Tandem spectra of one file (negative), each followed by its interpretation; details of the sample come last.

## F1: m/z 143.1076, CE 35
MZ = 59.014 y = 100 ann = C2H3O2- (C6H12 lost),
MZ = 66.061 y = 3,
MZ = 80.916 y = 4,
MZ = 143.107 y = 28 ann = C8H15O2- precursor
Annotation: The ion is C8H15O2-. Elutes at 1160 s.

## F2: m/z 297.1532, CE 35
MZ = 58.041 y = 4,
MZ = 59.013 y = 15 ann = C2H3O2-,
MZ = 183.012 y = 53 ann = C8H7O3S- (C8H18 lost),
MZ = 184.019 y = 7 ann = C8H8O3S-•,
MZ = 253.890 y = 5,
MZ = 297.153 y = 100 ann = C16H25O3S- precursor
Annotation: Likely formula C16H26O3S ([M-H]-, ion C16H25O3S-). Elutes at 1161 s.
Chance of each structure for C16H26O3S [M-H]-: 9% 4-decan-2-ylbenzenesulfonic acid, CCCCCCCCC(C)c1ccc(S(=O)(=O)O)cc1; 6% 4-decan-3-ylbenzenesulfonic acid, CCCCCCCC(CC)c1ccc(S(=O)(=O)O)cc1; 85% something else

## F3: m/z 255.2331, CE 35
MZ = 53.067 y = 3,
MZ = 55.039 y = 3,
MZ = 59.014 y = 100 ann = C2H3O2- (C14H28 lost),
MZ = 65.081 y = 3,
MZ = 66.029 y = 4,
MZ = 80.992 y = 3,
MZ = 119.859 y = 3,
MZ = 156.990 y = 5,
MZ = 161.976 y = 3,
MZ = 175.189 y = 4,
MZ = 246.938 y = 3,
MZ = 255.233 y = 82 ann = C16H31O2- precursor
Annotation: Likely formula C16H32O2 ([M-H]-, ion C16H31O2-). Elutes at 1162 s.
Chance of each structure for C16H32O2 [M-H]-: 15% Tetradecyl acetate, CCCCCCCCCCCCCCOC(C)=O; 85% something else

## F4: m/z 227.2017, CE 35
MZ = 59.014 y = 100 ann = C2H3O2- (C12H24 lost),
MZ = 67.895 y = 4,
MZ = 91.894 y = 4,
MZ = 148.973 y = 11,
MZ = 166.983 y = 21,
MZ = 181.907 y = 4,
MZ = 199.078 y = 4,
MZ = 200.187 y = 3,
MZ = 203.234 y = 3,
MZ = 204.996 y = 3,
MZ = 227.201 y = 26 ann = C14H27O2- precursor
Annotation: Likely formula C14H28O2 ([M-H]-, ion C14H27O2-). Elutes at 1162 s.
Chance of each structure for C14H28O2 [M-H]-: 11% Dodecyl acetate, CCCCCCCCCCCCOC(C)=O; 10% Myristic acid, CCCCCCCCCCCCCC(=O)O; 79% something else

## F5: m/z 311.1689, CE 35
MZ = 59.013 y = 4 ann = C2H3O2-,
MZ = 86.116 y = 2,
MZ = 103.885 y = 2,
MZ = 141.061 y = 2,
MZ = 183.012 y = 57 ann = C8H7O3S- (C9H20 lost),
MZ = 184.019 y = 6 ann = C8H8O3S-•,
MZ = 197.027 y = 3 ann = C9H9O3S- (C8H18 lost),
MZ = 214.000 y = 2,
MZ = 311.168 y = 100 ann = C17H27O3S- precursor
Annotation: Likely formula C17H28O3S ([M-H]-, ion C17H27O3S-). Elutes at 1162 s.
Chance of each structure for C17H28O3S [M-H]-: 13% 4-undecan-3-ylbenzenesulfonic acid, CCCCCCCCC(CC)c1ccc(S(=O)(=O)O)cc1; 11% 4-undecan-6-ylbenzenesulfonic acid, CCCCCC(CCCCC)c1ccc(S(=O)(=O)O)cc1; 7% C11-LAS, CCCCCCC(CCCC)c1ccc(S(=O)(=O)O)cc1; 7% 4-undecan-2-ylbenzenesulfonic acid, CCCCCCCCCC(C)c1ccc(S(=O)(=O)O)cc1; 62% something else

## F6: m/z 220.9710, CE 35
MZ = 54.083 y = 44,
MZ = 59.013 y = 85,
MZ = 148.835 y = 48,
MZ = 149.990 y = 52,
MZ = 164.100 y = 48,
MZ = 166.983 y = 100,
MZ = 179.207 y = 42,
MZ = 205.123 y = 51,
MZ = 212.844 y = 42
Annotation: No annotation. Elutes at 1167 s.

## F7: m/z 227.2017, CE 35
MZ = 51.925 y = 3,
MZ = 52.972 y = 3,
MZ = 59.014 y = 100 ann = C2H3O2- (C12H24 lost),
MZ = 63.057 y = 4,
MZ = 66.009 y = 4,
MZ = 135.982 y = 3,
MZ = 148.973 y = 8,
MZ = 154.198 y = 4,
MZ = 166.983 y = 21,
MZ = 227.201 y = 31 ann = C14H27O2- precursor
Annotation: Likely formula C14H28O2 ([M-H]-, ion C14H27O2-). Elutes at 1167 s.
Chance of each structure for C14H28O2 [M-H]-: 11% Dodecyl acetate, CCCCCCCCCCCCOC(C)=O; 10% Myristic acid, CCCCCCCCCCCCCC(=O)O; 79% something else

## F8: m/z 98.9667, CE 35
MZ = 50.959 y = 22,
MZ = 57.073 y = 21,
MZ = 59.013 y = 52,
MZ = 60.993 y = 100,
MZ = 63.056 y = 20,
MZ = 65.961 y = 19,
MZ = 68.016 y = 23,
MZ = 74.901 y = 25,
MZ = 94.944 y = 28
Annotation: No annotation. Elutes at 1171 s.

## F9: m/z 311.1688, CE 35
MZ = 59.013 y = 4 ann = C2H3O2-,
MZ = 183.012 y = 47 ann = C8H7O3S- (C9H20 lost),
MZ = 184.019 y = 8 ann = C8H8O3S-•,
MZ = 197.028 y = 2 ann = C9H9O3S- (C8H18 lost),
MZ = 311.168 y = 100 ann = C17H27O3S- precursor
Annotation: Likely formula C17H28O3S ([M-H]-, ion C17H27O3S-). Elutes at 1172 s.
Chance of each structure for C17H28O3S [M-H]-: 13% 4-undecan-3-ylbenzenesulfonic acid, CCCCCCCCC(CC)c1ccc(S(=O)(=O)O)cc1; 11% 4-undecan-6-ylbenzenesulfonic acid, CCCCCC(CCCCC)c1ccc(S(=O)(=O)O)cc1; 7% C11-LAS, CCCCCCC(CCCC)c1ccc(S(=O)(=O)O)cc1; 7% 4-undecan-2-ylbenzenesulfonic acid, CCCCCCCCCC(C)c1ccc(S(=O)(=O)O)cc1; 62% something else

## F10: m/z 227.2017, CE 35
MZ = 59.014 y = 100 ann = C2H3O2- (C12H24 lost),
MZ = 84.051 y = 3,
MZ = 136.155 y = 3,
MZ = 148.025 y = 3,
MZ = 148.973 y = 7,
MZ = 166.983 y = 22,
MZ = 227.201 y = 24 ann = C14H27O2- precursor
Annotation: Likely formula C14H28O2 ([M-H]-, ion C14H27O2-). Elutes at 1173 s.
Chance of each structure for C14H28O2 [M-H]-: 11% Dodecyl acetate, CCCCCCCCCCCCOC(C)=O; 10% Myristic acid, CCCCCCCCCCCCCC(=O)O; 79% something else

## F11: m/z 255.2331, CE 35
MZ = 59.013 y = 38 ann = C2H3O2- (C14H28 lost),
MZ = 111.077 y = 1,
MZ = 140.853 y = 1,
MZ = 147.169 y = 1,
MZ = 180.231 y = 1,
MZ = 243.974 y = 1,
MZ = 243.988 y = 1,
MZ = 251.039 y = 1,
MZ = 255.233 y = 100 ann = C16H31O2- precursor
Annotation: The ion is C16H31O2-. Elutes at 1174 s.
Chance of each structure for C16H32O2 [M-H]-: 8% tetradecan-2-yl acetate, CCCCCCCCCCCCC(C)OC(C)=O; 4% Tetradecyl acetate, CCCCCCCCCCCCCCOC(C)=O; 4% tetradecan-6-yl acetate, CCCCCCCCC(CCCCC)OC(C)=O; 4% tetradecan-7-yl acetate, CCCCCCCC(CCCCCC)OC(C)=O; 80% something else

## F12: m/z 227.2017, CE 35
MZ = 53.065 y = 3,
MZ = 56.947 y = 3,
MZ = 59.013 y = 100 ann = C2H3O2- (C12H24 lost),
MZ = 120.941 y = 4,
MZ = 126.012 y = 4,
MZ = 148.972 y = 5,
MZ = 166.983 y = 27,
MZ = 227.201 y = 34 ann = C14H27O2- precursor
Annotation: Likely formula C14H28O2 ([M-H]-, ion C14H27O2-). Elutes at 1178 s.
Chance of each structure for C14H28O2 [M-H]-: 11% Dodecyl acetate, CCCCCCCCCCCCOC(C)=O; 10% Myristic acid, CCCCCCCCCCCCCC(=O)O; 79% something else

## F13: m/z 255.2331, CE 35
MZ = 53.011 y = 1,
MZ = 59.013 y = 59 ann = C2H3O2- (C14H28 lost),
MZ = 60.017 y = 1,
MZ = 99.878 y = 2,
MZ = 156.990 y = 5,
MZ = 244.903 y = 2,
MZ = 255.233 y = 100 ann = C16H31O2- precursor
Annotation: Likely formula C16H32O2 ([M-H]-, ion C16H31O2-). Class: Fatty Acyls. Elutes at 1179 s.
Chance of each structure for C16H32O2 [M-H]-: 30% Palmitic acid, CCCCCCCCCCCCCCCC(=O)O; 7% Tetradecyl acetate, CCCCCCCCCCCCCCOC(C)=O; 63% something else

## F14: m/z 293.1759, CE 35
MZ = 96.959 y = 27,
MZ = 141.107 y = 18,
MZ = 220.146 y = 68 ann = C14H20O2-•,
MZ = 221.155 y = 100 ann = C14H21O2- (C3H4O2 lost),
MZ = 233.036 y = 16,
MZ = 236.105 y = 61 ann = C13H16O4-•,
MZ = 269.947 y = 20,
MZ = 289.815 y = 17
Annotation: The ion is C17H25O4-. Elutes at 1183 s.

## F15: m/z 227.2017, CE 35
MZ = 50.970 y = 3,
MZ = 56.028 y = 4,
MZ = 59.014 y = 100 ann = C2H3O2- (C12H24 lost),
MZ = 146.956 y = 3,
MZ = 148.972 y = 9,
MZ = 166.983 y = 23,
MZ = 186.237 y = 4,
MZ = 193.826 y = 4,
MZ = 218.789 y = 4,
MZ = 227.201 y = 29 ann = C14H27O2- precursor
Annotation: Likely formula C14H28O2 ([M-H]-, ion C14H27O2-). Elutes at 1183 s.
Chance of each structure for C14H28O2 [M-H]-: 11% Dodecyl acetate, CCCCCCCCCCCCOC(C)=O; 10% Myristic acid, CCCCCCCCCCCCCC(=O)O; 79% something else

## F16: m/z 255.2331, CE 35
MZ = 59.014 y = 67 ann = C2H3O2- (C14H28 lost),
MZ = 59.935 y = 1,
MZ = 146.913 y = 2,
MZ = 156.990 y = 2,
MZ = 157.879 y = 2,
MZ = 159.817 y = 2,
MZ = 210.934 y = 2,
MZ = 255.233 y = 100 ann = C16H31O2- precursor
Annotation: The ion is C16H31O2-. Elutes at 1185 s.
Chance of each structure for C16H32O2 [M-H]-: 8% tetradecan-2-yl acetate, CCCCCCCCCCCCC(C)OC(C)=O; 5% Tetradecyl acetate, CCCCCCCCCCCCCCOC(C)=O; 4% tetradecan-6-yl acetate, CCCCCCCCC(CCCCC)OC(C)=O; 4% tetradecan-7-yl acetate, CCCCCCCC(CCCCCC)OC(C)=O; 79% something else

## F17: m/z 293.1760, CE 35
MZ = 83.027 y = 18,
MZ = 110.976 y = 20,
MZ = 125.009 y = 16,
MZ = 220.146 y = 41 ann = C14H20O2-•,
MZ = 221.154 y = 100 ann = C14H21O2- (C3H4O2 lost),
MZ = 236.105 y = 51 ann = C13H16O4-•,
MZ = 245.294 y = 17
Annotation: The ion is C17H25O4-. Elutes at 1188 s.

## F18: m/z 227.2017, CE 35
MZ = 55.961 y = 3,
MZ = 59.014 y = 100 ann = C2H3O2- (C12H24 lost),
MZ = 77.048 y = 4,
MZ = 127.096 y = 3,
MZ = 131.941 y = 4,
MZ = 147.046 y = 4,
MZ = 148.026 y = 6,
MZ = 148.973 y = 10,
MZ = 157.848 y = 4,
MZ = 166.983 y = 16,
MZ = 227.201 y = 32 ann = C14H27O2- precursor
Annotation: The ion is C14H27O2-. Class: Fatty Acyls. Possibly formed in the source. Elutes at 1189 s.

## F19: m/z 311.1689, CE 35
MZ = 59.013 y = 13 ann = C2H3O2-,
MZ = 183.012 y = 45 ann = C8H7O3S- (C9H20 lost),
MZ = 184.020 y = 7 ann = C8H8O3S-•,
MZ = 220.002 y = 6,
MZ = 244.042 y = 6,
MZ = 260.174 y = 6,
MZ = 311.168 y = 100 ann = C17H27O3S- precursor
Annotation: Likely formula C17H28O3S ([M-H]-, ion C17H27O3S-). Elutes at 1189 s.
Chance of each structure for C17H28O3S [M-H]-: 13% 4-undecan-3-ylbenzenesulfonic acid, CCCCCCCCC(CC)c1ccc(S(=O)(=O)O)cc1; 11% 4-undecan-6-ylbenzenesulfonic acid, CCCCCC(CCCCC)c1ccc(S(=O)(=O)O)cc1; 7% C11-LAS, CCCCCCC(CCCC)c1ccc(S(=O)(=O)O)cc1; 7% 4-undecan-2-ylbenzenesulfonic acid, CCCCCCCCCC(C)c1ccc(S(=O)(=O)O)cc1; 62% something else

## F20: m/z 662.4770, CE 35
MZ = 56.041 y = 4,
MZ = 162.093 y = 4,
MZ = 179.143 y = 4 ann = C12H19O-,
MZ = 184.944 y = 4,
MZ = 227.201 y = 100 ann = C14H27O2-,
MZ = 255.232 y = 30 ann = C16H31O2-,
MZ = 302.758 y = 5,
MZ = 338.921 y = 5,
MZ = 345.990 y = 6,
MZ = 368.838 y = 6,
MZ = 662.475 y = 18 ann = C35H69NO8P- precursor
Annotation: The ion is C35H69NO8P-. Elutes at 1190 s.

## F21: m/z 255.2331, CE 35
MZ = 59.014 y = 66 ann = C2H3O2- (C14H28 lost),
MZ = 156.991 y = 5,
MZ = 182.985 y = 2,
MZ = 225.205 y = 2,
MZ = 255.233 y = 100 ann = C16H31O2- precursor
Annotation: The ion is C16H31O2-. Possibly formed in the source. Elutes at 1190 s.

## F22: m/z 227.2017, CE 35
MZ = 59.014 y = 100 ann = C2H3O2- (C12H24 lost),
MZ = 71.056 y = 3,
MZ = 120.941 y = 5,
MZ = 138.951 y = 5,
MZ = 148.972 y = 8,
MZ = 166.983 y = 18,
MZ = 227.201 y = 48 ann = C14H27O2- precursor
Annotation: The ion is C14H27O2-. Possibly formed in the source. Elutes at 1194 s.

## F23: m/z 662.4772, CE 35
MZ = 59.013 y = 7 ann = C2H3O2-,
MZ = 63.080 y = 6,
MZ = 80.005 y = 6,
MZ = 94.097 y = 5,
MZ = 116.139 y = 6,
MZ = 130.153 y = 5,
MZ = 147.100 y = 6,
MZ = 150.001 y = 6,
MZ = 165.090 y = 6,
MZ = 193.917 y = 6,
MZ = 227.201 y = 100 ann = C14H27O2-,
MZ = 246.229 y = 6,
MZ = 255.232 y = 30 ann = C16H31O2-,
MZ = 303.761 y = 6,
MZ = 535.191 y = 6,
MZ = 658.176 y = 6,
MZ = 662.478 y = 13 ann = C35H69NO8P- precursor
Annotation: Likely formula C35H70NO8P ([M-H]-, ion C35H69NO8P-). Elutes at 1195 s.

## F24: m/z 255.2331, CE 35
MZ = 54.903 y = 2,
MZ = 59.014 y = 70 ann = C2H3O2- (C14H28 lost),
MZ = 65.084 y = 2,
MZ = 116.972 y = 2,
MZ = 117.886 y = 2,
MZ = 119.014 y = 2,
MZ = 150.088 y = 2,
MZ = 156.990 y = 3,
MZ = 176.049 y = 2,
MZ = 255.233 y = 100 ann = C16H31O2- precursor
Annotation: The ion is C16H31O2-. Possibly formed in the source. Elutes at 1196 s.

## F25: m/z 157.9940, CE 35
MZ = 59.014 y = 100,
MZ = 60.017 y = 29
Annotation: No annotation. Elutes at 1197 s.

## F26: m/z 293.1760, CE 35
MZ = 66.989 y = 15,
MZ = 68.880 y = 16,
MZ = 73.995 y = 18,
MZ = 98.957 y = 15,
MZ = 220.146 y = 60 ann = C14H20O2-•,
MZ = 221.154 y = 100 ann = C14H21O2- (C3H4O2 lost),
MZ = 236.105 y = 58 ann = C13H16O4-•,
MZ = 261.063 y = 20,
MZ = 267.204 y = 17
Annotation: The ion is C17H25O4-. Elutes at 1198 s.

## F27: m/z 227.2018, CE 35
MZ = 51.080 y = 4,
MZ = 59.014 y = 100 ann = C2H3O2- (C12H24 lost),
MZ = 90.011 y = 4,
MZ = 104.120 y = 5,
MZ = 107.045 y = 4,
MZ = 110.005 y = 5,
MZ = 148.025 y = 5,
MZ = 148.973 y = 12,
MZ = 159.108 y = 4,
MZ = 166.983 y = 19,
MZ = 176.156 y = 5,
MZ = 190.047 y = 4,
MZ = 217.199 y = 5,
MZ = 227.201 y = 53 ann = C14H27O2- precursor
Annotation: Likely formula C14H28O2 ([M-H]-, ion C14H27O2-). Elutes at 1199 s.
Chance of each structure for C14H28O2 [M-H]-: 11% Dodecyl acetate, CCCCCCCCCCCCOC(C)=O; 10% Myristic acid, CCCCCCCCCCCCCC(=O)O; 79% something else

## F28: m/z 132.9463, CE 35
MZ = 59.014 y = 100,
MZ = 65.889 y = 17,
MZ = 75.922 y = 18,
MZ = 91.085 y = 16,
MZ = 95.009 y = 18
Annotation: No confident match or formula. Elutes at 1201 s.

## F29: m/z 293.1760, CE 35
MZ = 74.056 y = 14,
MZ = 74.892 y = 13,
MZ = 188.134 y = 14,
MZ = 214.938 y = 15,
MZ = 220.146 y = 30 ann = C14H20O2-•,
MZ = 221.154 y = 100 ann = C14H21O2- (C3H4O2 lost),
MZ = 236.105 y = 46 ann = C13H16O4-•,
MZ = 293.177 y = 18 ann = C17H25O4- precursor
Annotation: The ion is C17H25O4-. Elutes at 1204 s.

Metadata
Species: Vibrio cholerae
MS platform: Thermo Fusion Orbitrap
Study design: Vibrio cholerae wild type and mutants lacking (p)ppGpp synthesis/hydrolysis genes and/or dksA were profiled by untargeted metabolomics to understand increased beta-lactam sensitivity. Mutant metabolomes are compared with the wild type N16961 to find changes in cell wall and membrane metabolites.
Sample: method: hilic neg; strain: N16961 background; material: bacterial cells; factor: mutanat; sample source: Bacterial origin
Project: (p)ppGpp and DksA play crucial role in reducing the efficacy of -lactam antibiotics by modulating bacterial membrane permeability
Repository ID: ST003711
